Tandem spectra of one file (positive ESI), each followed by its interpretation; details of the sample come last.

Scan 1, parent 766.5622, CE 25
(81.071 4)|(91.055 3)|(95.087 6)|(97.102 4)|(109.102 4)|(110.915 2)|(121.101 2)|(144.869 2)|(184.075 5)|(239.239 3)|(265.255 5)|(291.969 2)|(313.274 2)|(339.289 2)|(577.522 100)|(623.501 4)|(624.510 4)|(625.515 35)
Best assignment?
Lipid: PG 34:1 (C40H77O10P, [M+NH4]+). Only the total of carbons and double bonds is known. RT = 9.3 min.
Assigned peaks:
  81.071 C6H9+
  95.087 C7H11+
  109.102 C8H13+
  265.255 C18H33O+

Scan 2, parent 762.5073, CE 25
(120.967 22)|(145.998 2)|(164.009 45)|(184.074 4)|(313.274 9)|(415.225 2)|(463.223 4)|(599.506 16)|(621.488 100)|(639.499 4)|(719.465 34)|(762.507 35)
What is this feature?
Ion C41H74NNaO8P+, likely [M+Na]+ of C41H74NO8P; structure open. Likely class: Glycerophospholipids. (p = 0.93). RT = 9.4 min.
Assigned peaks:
  164.009 C2H8NNaO4P+
  599.506 C37H68NaO4+ (loss of C4H6NO4P)
  621.488 C39H66NaO4+ (loss of C2H8NO4P)
  762.507 C41H74NNaO8P+ precursor

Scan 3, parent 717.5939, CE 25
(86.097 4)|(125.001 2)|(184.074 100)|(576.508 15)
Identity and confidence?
Lipid: SM 35:1;O2 (C40H81N2O6P, [M+H]+). RT = 9.5 min.
Assigned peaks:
  184.074 C5H15NO4P+

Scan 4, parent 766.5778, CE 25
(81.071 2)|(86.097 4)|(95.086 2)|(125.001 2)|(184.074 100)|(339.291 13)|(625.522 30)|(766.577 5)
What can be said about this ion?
Lipid: PC O-36:5 (C44H80NO7P, [M+H]+). Sum composition; the individual chains are not resolved. RT = 9.6 min.
Assigned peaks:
  86.097 C5H12N+
  184.074 C5H15NO4P+
  625.522 C34H74O7P+ (loss of C10H7N)
  766.577 C44H81NO7P+ precursor

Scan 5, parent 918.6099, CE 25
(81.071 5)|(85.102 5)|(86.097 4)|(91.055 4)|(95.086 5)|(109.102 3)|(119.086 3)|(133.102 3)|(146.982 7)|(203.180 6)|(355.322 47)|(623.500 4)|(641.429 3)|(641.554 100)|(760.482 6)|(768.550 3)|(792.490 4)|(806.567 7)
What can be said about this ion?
Lipid PI 39:4 (C48H85O13P, [M+NH4]+); chains and positions are not fixed. (p = 0.94). RT = 9.6 min.
Assigned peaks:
  81.071 C6H9+
  85.102 C6H13+
  95.086 C7H11+
  203.180 C15H23+
  641.554 C42H73O4+
  760.482 C39H71NO11P+ (loss of C9H18O2)

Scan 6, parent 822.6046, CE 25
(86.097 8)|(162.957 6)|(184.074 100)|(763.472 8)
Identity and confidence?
The ion is C47H85NO8P+. Likely class: Glycerophospholipids. (p = 0.99). RT = 9.7 min.
Assigned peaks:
  86.097 C5H12N+
  184.074 C5H15NO4P+

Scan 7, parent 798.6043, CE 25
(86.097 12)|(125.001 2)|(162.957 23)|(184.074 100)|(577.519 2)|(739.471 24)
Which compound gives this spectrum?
Ion C45H85NO8P+, likely [M+H]+ of C45H84NO8P; structure open. Likely class: Glycerophospholipids. (p = 1.00). RT = 10.1 min.
Assigned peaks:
  86.097 C5H12N+
  184.074 C5H15NO4P+

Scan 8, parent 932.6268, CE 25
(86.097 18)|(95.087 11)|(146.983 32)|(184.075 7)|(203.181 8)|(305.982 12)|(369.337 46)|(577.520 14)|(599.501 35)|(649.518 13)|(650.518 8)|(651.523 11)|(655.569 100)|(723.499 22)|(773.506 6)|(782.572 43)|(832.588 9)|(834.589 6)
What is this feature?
Ion C49H91NO13P+, likely [M+NH4]+ of C49H87O13P; structure open. Likely class: Glycerophospholipids. (p = 0.95). RT = 10.2 min.
Assigned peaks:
  95.087 C7H11+
  184.075 C5H15NO4P+
  203.181 C15H23+
  650.518 C35H73NO7P+
  651.523 C39H71O7+
  655.569 C43H75O4+
  723.499 C41H72O8P+

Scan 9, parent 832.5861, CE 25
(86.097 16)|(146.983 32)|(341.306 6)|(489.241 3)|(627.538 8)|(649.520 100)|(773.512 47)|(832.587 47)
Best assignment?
The ion is C46H84NNaO8P+. Likely class: Glycerophospholipids. (p = 0.97). RT = 10.3 min.
Assigned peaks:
  86.097 C5H12N+
  146.983 C2H5NaO4P+
  832.587 C46H84NNaO8P+ precursor

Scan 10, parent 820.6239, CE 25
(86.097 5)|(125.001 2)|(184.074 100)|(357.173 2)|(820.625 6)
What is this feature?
ether phosphatidylcholine; PC O-40:6; C48H86NO7P; [M+H]+. RT = 10.6 min.
Assigned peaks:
  86.097 C5H12N+
  184.074 C5H15NO4P+
  820.625 C48H87NO7P+ precursor

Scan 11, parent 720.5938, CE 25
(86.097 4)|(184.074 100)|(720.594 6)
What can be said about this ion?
Lipid PC O-32:0 (C40H82NO7P, [M+H]+); chains and positions are not fixed. (p = 0.92). RT = 10.8 min.
Assigned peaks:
  184.074 C5H15NO4P+
  720.594 C40H83NO7P+ precursor

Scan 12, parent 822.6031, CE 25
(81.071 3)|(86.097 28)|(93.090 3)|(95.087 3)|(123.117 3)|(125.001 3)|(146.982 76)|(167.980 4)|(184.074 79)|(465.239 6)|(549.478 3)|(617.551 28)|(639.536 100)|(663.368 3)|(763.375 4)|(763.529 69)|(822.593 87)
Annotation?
Best ion formula, uncertain: C45H86NNaO8P+. RT = 11.0 min.
Assigned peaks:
  86.097 C5H12N+
  146.982 C2H5NaO4P+
  617.551 C38H74NaO4+
  763.529 C42H77NaO8P+ (loss of C3H9N)

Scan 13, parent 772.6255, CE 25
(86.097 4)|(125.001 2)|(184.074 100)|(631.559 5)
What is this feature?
Lipid PC O-36:2 (C44H86NO7P, [M+H]+); chains and positions are not fixed. (p = 0.96). RT = 11.1 min.
Assigned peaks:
  86.097 C5H12N+
  184.074 C5H15NO4P+

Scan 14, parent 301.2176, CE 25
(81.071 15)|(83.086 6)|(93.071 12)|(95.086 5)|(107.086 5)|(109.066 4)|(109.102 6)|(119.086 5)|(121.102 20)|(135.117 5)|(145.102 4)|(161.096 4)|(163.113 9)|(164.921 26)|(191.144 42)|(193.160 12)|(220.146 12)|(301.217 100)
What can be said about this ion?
The ion is C20H29O2+. (p = 0.99). RT = 11.1 min.
Assigned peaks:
  81.071 C6H9+
  83.086 C6H11+
  93.071 C7H9+
  95.086 C7H11+
  107.086 C8H11+ (loss of C12H18O2)
  109.066 C7H9O+ (loss of C13H20O)
  109.102 C8H13+ (loss of C12H16O2)
  119.086 C9H11+ (loss of C11H18O2)
  121.102 C9H13+ (loss of C11H16O2)
  135.117 C10H15+ (loss of C10H14O2)
  145.102 C11H13+ (loss of C9H16O2)
  163.113 C11H15O+ (loss of C9H14O)
  191.144 C13H19O+ (loss of C7H10O)
  193.160 C13H21O+ (loss of C7H8O)
  301.217 C20H29O2+ precursor

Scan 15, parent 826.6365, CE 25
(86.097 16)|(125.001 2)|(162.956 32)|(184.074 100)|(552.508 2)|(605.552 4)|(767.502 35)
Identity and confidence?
The ion is C47H89NO8P+. Likely class: Glycerophospholipids. (p = 0.91). RT = 11.3 min.
Assigned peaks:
  86.097 C5H12N+
  184.074 C5H15NO4P+

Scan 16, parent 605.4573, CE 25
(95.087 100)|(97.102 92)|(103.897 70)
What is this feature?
Best ion formula, uncertain: C35H66KO5+. RT = 11.3 min.
Assigned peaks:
  95.087 C7H11+
  97.102 C7H13+

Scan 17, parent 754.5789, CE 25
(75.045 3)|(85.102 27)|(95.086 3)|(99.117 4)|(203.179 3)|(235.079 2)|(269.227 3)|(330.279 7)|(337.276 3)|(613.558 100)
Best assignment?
The ion is C43H81NO7P+. Likely class: Glycerophospholipids. (p = 0.99). RT = 11.3 min.
Assigned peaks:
  85.102 C6H13+
  613.558 C41H73O3+ (loss of C2H8NO4P)

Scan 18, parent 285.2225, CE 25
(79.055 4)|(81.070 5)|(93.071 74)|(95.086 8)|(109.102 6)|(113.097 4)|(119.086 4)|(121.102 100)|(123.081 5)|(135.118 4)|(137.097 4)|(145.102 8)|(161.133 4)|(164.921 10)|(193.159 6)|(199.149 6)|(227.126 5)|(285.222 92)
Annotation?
The ion is C20H29O+. Likely class: Prenol lipids. (p = 0.99). RT = 11.5 min.
Assigned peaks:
  79.055 C6H7+
  81.070 C6H9+
  93.071 C7H9+ (loss of C13H20O)
  95.086 C7H11+ (loss of C13H18O)
  109.102 C8H13+ (loss of C12H16O)
  121.102 C9H13+ (loss of C11H16O)
  123.081 C8H11O+ (loss of C12H18)
  145.102 C11H13+ (loss of C9H16O)
  193.159 C13H21O+ (loss of C7H8)
  199.149 C15H19+ (loss of C5H10O)
  285.222 C20H29O+ precursor

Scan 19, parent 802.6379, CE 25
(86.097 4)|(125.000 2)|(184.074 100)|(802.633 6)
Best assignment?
Lipid PC 37:1 (C45H88NO8P, [M+H]+); chains and positions are not fixed. (p = 1.00). RT = 11.9 min.
Assigned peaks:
  86.097 C5H12N+
  184.074 C5H15NO4P+
  802.633 C45H89NO8P+ precursor

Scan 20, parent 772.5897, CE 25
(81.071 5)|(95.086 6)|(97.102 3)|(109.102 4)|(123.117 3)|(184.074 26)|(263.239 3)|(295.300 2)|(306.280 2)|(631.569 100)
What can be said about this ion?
The ion is C43H83NO8P+. Likely class: Glycerophospholipids. (p = 1.00). RT = 11.9 min.
Assigned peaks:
  81.071 C6H9+
  95.086 C7H11+
  109.102 C8H13+
  184.074 C5H15NO4P+
  631.569 C41H75O4+ (loss of C2H8NO4P)

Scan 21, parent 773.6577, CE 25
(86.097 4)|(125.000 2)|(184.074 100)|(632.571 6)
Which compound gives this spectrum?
Lipid: SM 39:1;O2 (C44H89N2O6P, [M+H]+). RT = 12.0 min.
Assigned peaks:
  184.074 C5H15NO4P+

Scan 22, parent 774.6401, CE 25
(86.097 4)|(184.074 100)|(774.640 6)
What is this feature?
Lipid PC O-36:1 (C44H88NO7P, [M+H]+); chains and positions are not fixed. (p = 0.99). RT = 12.1 min.
Assigned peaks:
  184.074 C5H15NO4P+
  774.640 C44H89NO7P+ precursor

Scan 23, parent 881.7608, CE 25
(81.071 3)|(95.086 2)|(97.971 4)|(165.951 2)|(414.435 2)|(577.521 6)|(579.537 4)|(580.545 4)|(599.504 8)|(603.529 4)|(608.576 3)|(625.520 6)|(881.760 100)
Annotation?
Ion C55H102NaO6+, likely [M+Na]+ of C55H102O6; structure open. Likely class: Glycerolipids. (p = 0.92). RT = 12.2 min.
Assigned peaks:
  81.071 C6H9+
  95.086 C7H11+
  577.521 C35H70NaO4+
  579.537 C35H72NaO4+
  599.504 C37H68NaO4+
  625.520 C39H70NaO4+
  881.760 C55H102NaO6+ precursor

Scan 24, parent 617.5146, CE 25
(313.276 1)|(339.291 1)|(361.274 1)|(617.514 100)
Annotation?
Best ion formula, uncertain: C37H70NaO5+. RT = 12.5 min.
Assigned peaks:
  313.276 C19H37O3+
  361.274 C21H38NaO3+
  617.514 C37H70NaO5+ precursor

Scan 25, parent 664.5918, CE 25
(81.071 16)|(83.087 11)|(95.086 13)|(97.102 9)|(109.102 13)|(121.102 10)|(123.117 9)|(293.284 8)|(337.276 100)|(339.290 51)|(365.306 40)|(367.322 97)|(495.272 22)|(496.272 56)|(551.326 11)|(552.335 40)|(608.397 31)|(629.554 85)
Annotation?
Fragments are those of a diacylglycerol. Mass fits DG 38:3, C41H74O5, as [M+NH4]+. Sum composition; the individual chains are not resolved. RT = 12.7 min.
Assigned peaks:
  81.071 C6H9+
  83.087 C6H11+
  95.086 C7H11+
  97.102 C7H13+
  109.102 C8H13+
  121.102 C9H13+
  123.117 C9H15+
  337.276 C21H37O3+
  367.322 C23H43O3+
  629.554 C41H73O4+ (loss of H2O + NH3)

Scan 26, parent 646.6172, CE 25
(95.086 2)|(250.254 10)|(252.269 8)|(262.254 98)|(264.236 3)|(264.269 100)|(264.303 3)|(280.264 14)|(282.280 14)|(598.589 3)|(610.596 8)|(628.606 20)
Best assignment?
ceramide; Cer 42:3;O2; C42H79NO3; [M+H]+. RT = 12.9 min.
Assigned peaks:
  610.596 C42H76NO+ (loss of 2 H2O)
  628.606 C42H78NO2+ (loss of H2O)

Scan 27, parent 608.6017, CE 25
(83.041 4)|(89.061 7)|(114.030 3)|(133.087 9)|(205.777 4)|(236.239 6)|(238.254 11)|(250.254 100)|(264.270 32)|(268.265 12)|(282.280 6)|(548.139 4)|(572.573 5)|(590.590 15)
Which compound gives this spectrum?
Cer 39:1;O2, C39H77NO3, [M+H]+; ceramide by its class-specific fragments. RT = 13.4 min.
Assigned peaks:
  236.239 C16H30N+
  250.254 C17H32N+
  264.270 C18H34N+
  268.265 C17H34NO+

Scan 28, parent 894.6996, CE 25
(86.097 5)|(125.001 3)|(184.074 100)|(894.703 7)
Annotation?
Ion C52H97NO8P+, likely [M+H]+ of C52H96NO8P; structure open. Likely class: Glycerophospholipids. (p = 0.99). RT = 13.5 min.
Assigned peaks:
  86.097 C5H12N+
  184.074 C5H15NO4P+
  894.703 C52H97NO8P+ precursor

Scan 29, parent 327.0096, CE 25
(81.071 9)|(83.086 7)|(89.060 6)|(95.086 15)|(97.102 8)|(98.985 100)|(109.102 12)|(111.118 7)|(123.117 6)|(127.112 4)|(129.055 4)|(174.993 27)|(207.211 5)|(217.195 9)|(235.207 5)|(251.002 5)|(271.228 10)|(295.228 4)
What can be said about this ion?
The ion is C9H19Cl3O4P+. Likely class: Organic phosphoric acids and derivatives. (p = 0.98). RT = 13.7 min.
Assigned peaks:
  81.071 C6H9+
  83.086 C6H11+
  95.086 C7H11+
  97.102 C7H13+
  109.102 C8H13+
  111.118 C8H15+
  123.117 C9H15+
  127.112 C8H15O+ (loss of CH4Cl3O3P)

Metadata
Species: Mus musculus
Mass spectrometer: Thermo Q Exactive Plus Orbitrap
Study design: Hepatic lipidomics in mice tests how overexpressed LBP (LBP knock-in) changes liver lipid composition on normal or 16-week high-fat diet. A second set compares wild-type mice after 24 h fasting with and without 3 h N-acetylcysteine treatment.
Sample metadata: treatment: normal diet; time: 16 weeks; material: liver; method: positive mode, reversed phase C18; genotype: LBP overexpression knock-in (LBP KI/KI)
Data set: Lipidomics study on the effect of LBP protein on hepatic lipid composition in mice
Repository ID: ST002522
